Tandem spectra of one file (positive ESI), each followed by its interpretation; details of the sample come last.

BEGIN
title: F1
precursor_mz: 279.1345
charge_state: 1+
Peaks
149.0235 10% = C8H5O3+
188.0944 4% = C11H12N2O+•
233.1285 4% = C13H17N2O2+
235.1439 2% = C13H19N2O2+
243.1159 2%
247.1079 29% = C13H15N2O3+
261.0866 2%
261.1235 18% = C14H17N2O3+
262.1068 5% = C14H16NO4+
279.1355 100% = precursor
END
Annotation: Composition C14H19N2O4+; not identified further. RT 161 s.

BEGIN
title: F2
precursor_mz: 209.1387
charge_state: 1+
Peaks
89.0599 100% = C4H9O2+
96.0441 6%
103.0753 7% = C5H11O2+
107.0855 6% = C8H11+
121.0645 6% = C8H9O+
133.0861 15% = C6H13O3+
135.0809 6%
151.0868 7%
191.0809 8%
191.1172 20%
END
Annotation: Likely formula C9H20O5 ([M+H]+, ion C9H21O5+). RT 162 s.

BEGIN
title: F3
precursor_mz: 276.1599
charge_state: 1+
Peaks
98.0601 7% = C5H8NO+
175.9767 1%
177.9562 1%
184.0970 8% = C9H14NO3+
230.1542 1% = C15H20NO+
240.1385 1% = C16H18NO+
258.1140 1%
258.1494 5% = C16H20NO2+
262.0346 2%
276.1599 100% = precursor
END
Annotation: Composition C16H22NO3+; not identified further. RT 162 s.

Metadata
Source given for the study: environmental samples
MS platform: Q Exactive
Preparation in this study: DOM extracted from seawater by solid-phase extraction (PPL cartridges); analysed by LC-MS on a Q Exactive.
Sample metadata: method: Q Exactive LC-MS; extract: solid-phase extraction (PPL); material: coral reef seawater dissolved organic matter; setting: coral reef
Title: DOM - Curacao Coral Reef
